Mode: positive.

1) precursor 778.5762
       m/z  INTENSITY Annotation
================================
  387.2895        100 C25H39O3+
  184.0733         47 C5H15NO4P+
  392.2924         29
  185.0766         10
  294.3156         10 C20H40N+
   93.0699          8    C7H9+
   95.0856          7   C7H11+
   81.0699          7    C6H9+
   91.0543          6    C7H7+
  119.0854          6   C9H11+
  307.2997          6 C21H39O+
  121.1011          5   C9H13+
  105.0700          5    C8H9+
  107.0855          5   C8H11+
   79.0543          4    C6H7+
  186.0777          4
  133.1012          4
  131.0853          4
Annotation: C45H81NO7P+; most likely C45H80NO7P as [M+H]+. No structure assigned. It comes off at 29.0 min.

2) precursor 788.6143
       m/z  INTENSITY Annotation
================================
  184.0728        100 C5H15NO4P+
  185.0761         22
  264.2682         13 C18H34N+
  186.0774         11
   86.0962          4
  262.2527          3
  124.9994          2
  282.2791          1
  252.2681          1
Annotation: PC 36:1, C44H86NO8P, [M+H]+; phosphatidylcholine by its class-specific fragments. It comes off at 29.3 min.

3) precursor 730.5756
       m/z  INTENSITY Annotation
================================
  184.0731        100 C5H15NO4P+
  589.5551         55 C39H73O3+
   71.0854         13   C5H11+
   85.1012         13   C6H13+
  185.0765          6
  338.2779          5
  306.2791          4 C20H36NO+
  337.2729          3
   86.0964          2
  339.2805          2
  124.9993          2
   99.1170          2
   97.1009          2
   95.0856          2
   83.0855          2
   81.0699          2
  263.2358          2
   69.0701          2
Annotation: Ion formula C41H81NO7P+; adduct and structure open. It comes off at 28.9 min.

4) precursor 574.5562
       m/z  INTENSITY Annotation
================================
  262.2523        100 C18H32N+
  280.2636         14 C18H34NO+
  250.2524         10 C17H32N+
  264.2682          9 C18H34N+
  236.2366          6 C16H30N+
  384.7754          5
  574.5551          5 C38H72NO2+ (precursor)
  262.2199          3
  312.3245          3
  356.7800          3
  262.2999          2
  127.0207          2
  238.0787          2
  114.1384          2
  230.2775          2
Annotation: Ion formula C38H72NO2+; adduct and structure open. It comes off at 29.1 min.

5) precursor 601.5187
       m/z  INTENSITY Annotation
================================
  601.5179        100 C39H69O4+ (precursor)
   95.0850         47   C7H11+
   81.0694         45    C6H9+
  109.1006         32   C8H13+
  121.1004         24   C9H13+
   67.0539         23    C5H7+
   83.0851         21   C6H11+
  135.1161         20  C10H15+
  263.2358         19 C18H31O+
  123.1161         18   C9H15+
   97.1005         17   C7H13+
  265.2517         16 C18H33O+
   69.0695         15    C5H9+
  149.1317         15  C11H17+
   93.0693         12    C7H9+
  107.0848         11   C8H11+
  163.1473         10  C12H19+
  137.1317         10  C10H17+
Annotation: C39H69O4+; most likely C39H70O5 as [M+H-H2O]+. No structure assigned. It comes off at 28.8 min.

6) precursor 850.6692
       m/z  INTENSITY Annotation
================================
  184.0731        100 C5H15NO4P+
  185.0764         11
   86.0962          6  C5H12N+
  124.9993          2
  186.0772          1
  104.1076          1
   87.9022          1
Annotation: [M+H]+ of PC O-42:5, C50H92NO7P (rule-based lipid annotation). It comes off at 29.0 min.

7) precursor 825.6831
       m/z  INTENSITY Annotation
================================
  184.0731        100 C5H15NO4P+
  185.0764         25
  186.0777         12
   86.0962          5  C5H12N+
  124.9996          3
  104.1065          1
Annotation: Ion formula C48H94N2O6P+; adduct and structure open. It comes off at 29.3 min.

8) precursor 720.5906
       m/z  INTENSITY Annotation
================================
  184.0731        100 C5H15NO4P+
  185.0766         15
  146.9815         10
  597.4868          6
   86.0958          3
  102.1277          3
  575.5043          2
  124.9993          1
Annotation: Lipid PC O-32:0 (C40H82NO7P, [M+H]+); chains and positions are not fixed. It comes off at 28.8 min.

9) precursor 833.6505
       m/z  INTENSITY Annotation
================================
  650.5888        100
  774.5811         35
  184.0732         31
  146.9815         20 C2H5NaO4P+
   86.0961         19  C5H12N+
  833.6519         11 C47H91N2NaO6P+ (precursor)
  185.0764          3
  610.5966          3
  649.5236          3
  628.5321          1
   86.0619          1
Annotation: C47H91N2NaO6P+; most likely C47H91N2O6P as [M+Na]+. No structure assigned. It comes off at 29.0 min.

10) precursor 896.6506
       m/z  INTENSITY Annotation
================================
  713.5845        100
  837.5779         81
  146.9817         61 C2H5NaO4P+
   86.0963         44  C5H12N+
  896.6536         19 C52H92NNaO7P+ (precursor)
  691.6029         18
   97.1011         12   C7H13+
   83.0855         10   C6H11+
  111.1163          8   C8H15+
  184.0732          7
  628.5458          5
  216.0983          5
  112.1215          5
Annotation: C52H92NNaO7P+; most likely C52H92NO7P as [M+Na]+. No structure assigned. It comes off at 29.0 min.

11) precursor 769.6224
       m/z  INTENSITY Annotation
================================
  184.0730        100 C5H15NO4P+
  610.5912         18 C42H76NO+
  185.0764         15
  628.6008         13 C42H78NO2+
  262.2527         11 C18H32N+
   86.0963          4
  390.3725          3
  124.9997          2
  341.3041          1
  146.9812          1
  104.1071          1
Annotation: Ion formula C44H86N2O6P+; adduct and structure open. It comes off at 29.0 min.

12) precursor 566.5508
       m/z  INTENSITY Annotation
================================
  264.2682        100 C18H34N+
  236.2370         24 C16H30N+
  282.2791         13 C18H36NO+
  252.2680         11 C17H34N+
  548.5412          6
  254.2480          4 C16H32NO+
  284.2964          3
  224.2364          3
  530.5302          2
  518.5296          2
  393.1460          1
  389.3705          1
   79.0538          1
Annotation: ceramide; Cer 18:1;O2/18:0; C36H71NO3; [M+H]+. It comes off at 28.8 min.

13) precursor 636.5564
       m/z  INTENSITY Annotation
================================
  339.2892        100 C21H39O3+
  337.2735         81 C21H37O3+
  601.5187         35 C39H69O4+ loss of H2O + NH3
   95.0852         11   C7H11+
   81.0696          9    C6H9+
  109.1008          8   C8H13+
  263.2365          7 C18H31O+
  121.1007          7   C9H13+
   97.1008          6   C7H13+
  265.2520          6 C18H33O+
   83.0852          6   C6H11+
  135.1163          5  C10H15+
  245.2258          5  C18H29+
   67.0540          5    C5H7+
  123.1165          4   C9H15+
  149.1319          4  C11H17+
   69.0697          3
  107.0852          3
Annotation: [M+NH4]+ of DG 18:1_18:2, C39H70O5 (rule-based lipid annotation). It comes off at 29.0 min.

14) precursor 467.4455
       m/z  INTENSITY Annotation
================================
   67.0541        100    C5H7+
  113.0595         77  C6H9O2+
   85.0646         50   C5H9O+
   95.0489         26   C6H7O+
  131.0701         16 C6H11O3+
   57.0700          8    C4H9+
   71.0857          7   C5H11+
  369.7705          5
   85.1013          5   C6H13+
  214.9616          5
Annotation: Formula C30H58O3 ([M+H]+), rings plus double bonds: 2. No structure assigned. It comes off at 28.9 min.

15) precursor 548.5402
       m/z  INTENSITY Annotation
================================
  264.2678        100 C18H34N+
  236.2364         24 C16H30N+
  282.2785         14 C18H36NO+
  252.2678         10 C17H34N+
  548.5389          5 C36H70NO2+ (precursor)
  254.2469          4
  284.2943          2
  224.2364          2
  264.2948          2
  530.5277          1
Annotation: Cer 18:1;O2/18:0, C36H71NO3, [M+H-H2O]+; ceramide by its class-specific fragments. It comes off at 28.8 min.

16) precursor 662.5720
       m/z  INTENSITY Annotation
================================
  339.2892        100 C21H39O3+
  363.2894         55 C23H39O3+
   74.0597         52
  289.2529         19
   95.0851         17   C7H11+
  412.7704         17
  627.5334         17 C41H71O4+ loss of H2O + NH3
  337.2731         14 C21H37O3+
  365.3040         13 C23H41O3+
  454.8161         13
  121.1005         12   C9H13+
  496.8622         11
   81.0694         11    C6H9+
  427.7563         10
  538.9094         10
  511.8511          9
  135.1161          9  C10H15+
  109.1006          9   C8H13+
Annotation: Ion formula C41H76NO5+; adduct and structure open. Class: Glycerolipids. It comes off at 29.2 min.

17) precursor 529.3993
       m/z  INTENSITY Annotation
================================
  184.0731        100 C9H12O4+•
  104.1067         69 C5H14NO+
  529.4012         17 C32H53N2O4+ (precursor)
  511.3910          6
  102.1275          5  C6H16N+
   86.0961          4
  346.3348          3
   60.0807          2
  258.1111          2
   90.1087          1
  268.9756          1
   83.0555          1
   77.0186          1
  412.9341          1
Annotation: The ion is best explained as C32H53N2O4+. It comes off at 28.8 min.

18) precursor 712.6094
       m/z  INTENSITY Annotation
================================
  453.3577        100 C27H49O5+
  523.4728         37
  571.5505         31
  109.1009         19   C8H13+
   95.0855          9   C7H11+
  155.1059          8 C9H15O2+
  467.3724          8 C28H51O5+
  439.3408          7 C26H47O5+
  225.2207          6 C15H29O+
  173.1170          6 C9H17O3+
   85.1016          6   C6H13+
  184.0738          5
   81.0696          5    C6H9+
  137.1326          5  C10H17+
Annotation: Ion formula C42H82NO7+; adduct and structure open. Class: Glycerolipids. It comes off at 29.0 min.

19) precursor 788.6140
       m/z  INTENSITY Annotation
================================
  184.0732        100 C5H15NO4P+
  185.0765         24
  186.0776         10
   86.0962          4
  124.9996          2
Annotation: Level 3: PC 36:1 | C44H86NO8P | [M+H]+. It comes off at 28.8 min.

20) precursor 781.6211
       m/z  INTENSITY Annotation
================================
  598.5542        100 C40H72NO2+
  722.5455         46 C40H78NNaO6P+ loss of C3H9N
  184.0731         38
  146.9815         22 C2H5NaO4P+
   86.0962         21  C5H12N+
  781.6172         11 C43H87N2NaO6P+ (precursor)
  185.0765          5
  558.5616          3
   71.0727          2
  576.5742          2
  640.5797          1
  364.3593          1
  576.4913          1
Annotation: C43H87N2NaO6P+; most likely C43H87N2O6P as [M+Na]+. No structure assigned. Class: Sphingolipids. It comes off at 28.5 min.

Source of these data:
Organism or sample type: Homo sapiens
Mass spectrometer: Orbitrap Eclipse
Sample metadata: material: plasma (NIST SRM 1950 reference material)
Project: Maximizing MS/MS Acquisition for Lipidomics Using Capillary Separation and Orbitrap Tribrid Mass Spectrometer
Tags: lipidomics, nanoLC, tribrid instrument
Accession: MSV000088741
